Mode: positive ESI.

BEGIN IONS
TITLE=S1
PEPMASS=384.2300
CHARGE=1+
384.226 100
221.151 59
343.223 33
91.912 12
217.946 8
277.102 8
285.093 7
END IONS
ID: Not annotated. Elutes at 432 s.

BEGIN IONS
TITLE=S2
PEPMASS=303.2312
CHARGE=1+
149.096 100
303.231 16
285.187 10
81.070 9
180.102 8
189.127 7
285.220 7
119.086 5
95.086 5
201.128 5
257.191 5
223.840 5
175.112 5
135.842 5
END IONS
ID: The ion is C20H31O2+. Elutes at 317 s.
Fragment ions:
- m/z 81.070 C6H9+
- m/z 95.086 C7H11+
- m/z 119.086 C9H11+
- m/z 149.096 C10H13O+
- m/z 175.112 C12H15O+
- m/z 189.127 C13H17O+
- m/z 201.128 C14H17O+
- m/z 257.191 C18H25O+
- m/z 285.220 C20H29O+
- m/z 303.231 C20H31O2+ (precursor)

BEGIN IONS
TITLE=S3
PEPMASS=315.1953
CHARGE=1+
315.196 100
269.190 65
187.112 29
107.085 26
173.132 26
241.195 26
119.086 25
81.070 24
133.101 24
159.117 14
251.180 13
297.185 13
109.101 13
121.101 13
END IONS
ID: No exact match. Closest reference: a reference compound, C=C1CCC2C(C)(C(=O)O)CCCC2(C)C1CCC(=CCO)CO ([M+H-H2O]+ 319.2268), shifted by -4.0313 (-H4). Ion formula C20H27O3+. The scaffold is a hypothesis. Elutes at 314 s.
Fragment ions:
- m/z 81.070 C6H9+
- m/z 107.085 C8H11+
- m/z 109.101 C8H13+
- m/z 119.086 C9H11+
- m/z 121.101 C9H13+
- m/z 133.101 C10H13+
- m/z 159.117 C12H15+
- m/z 173.132 C13H17+
- m/z 187.112 C13H15O+
- m/z 251.180 C19H23+
- m/z 269.190 C19H25O+
- m/z 297.185 C20H25O2+
- m/z 315.196 C20H27O3+ (precursor)

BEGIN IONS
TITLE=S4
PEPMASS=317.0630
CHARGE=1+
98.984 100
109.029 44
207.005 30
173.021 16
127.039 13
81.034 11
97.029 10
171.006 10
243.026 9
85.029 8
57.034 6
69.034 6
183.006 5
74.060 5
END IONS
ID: The ion is C9H18O10P+. Elutes at 401 s.
Fragment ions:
- m/z 57.034 C3H5O+
- m/z 69.034 C4H5O+
- m/z 81.034 C5H5O+
- m/z 85.029 C4H5O2+
- m/z 97.029 C5H5O2+
- m/z 98.984 H4O4P+
- m/z 109.029 C6H5O2+
- m/z 127.039 C6H7O3+
- m/z 171.006 C3H8O6P+
- m/z 173.021 C3H10O6P+
- m/z 183.006 C4H8O6P+
- m/z 207.005 C6H8O6P+
- m/z 243.026 C6H12O8P+

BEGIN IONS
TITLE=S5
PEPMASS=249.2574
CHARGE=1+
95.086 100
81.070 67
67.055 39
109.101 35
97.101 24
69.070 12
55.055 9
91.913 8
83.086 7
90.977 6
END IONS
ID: The ion is C18H33+. Elutes at 436 s.
Fragment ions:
- m/z 55.055 C4H7+
- m/z 67.055 C5H7+
- m/z 69.070 C5H9+
- m/z 81.070 C6H9+
- m/z 83.086 C6H11+
- m/z 95.086 C7H11+
- m/z 97.101 C7H13+
- m/z 109.101 C8H13+

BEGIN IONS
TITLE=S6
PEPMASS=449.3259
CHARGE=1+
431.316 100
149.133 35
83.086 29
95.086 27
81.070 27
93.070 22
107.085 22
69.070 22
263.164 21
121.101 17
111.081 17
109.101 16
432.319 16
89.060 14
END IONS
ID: The ion is C27H45O5+. Elutes at 373 s.
Fragment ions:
- m/z 69.070 C5H9+
- m/z 81.070 C6H9+
- m/z 83.086 C6H11+
- m/z 93.070 C7H9+
- m/z 95.086 C7H11+
- m/z 107.085 C8H11+
- m/z 109.101 C8H13+
- m/z 111.081 C7H11O+
- m/z 121.101 C9H13+
- m/z 149.133 C11H17+
- m/z 263.164 C16H23O3+
- m/z 431.316 C27H43O4+

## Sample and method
Organism: Rattus norvegicus
Mass spectrometer: Q Exactive
Preparation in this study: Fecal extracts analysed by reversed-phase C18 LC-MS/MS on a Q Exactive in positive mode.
Treatment: prebiotic diet
Material: feces
Setting: chronic disruption of rhythms
Title: ONR Primary - Rat - fecal
MassIVE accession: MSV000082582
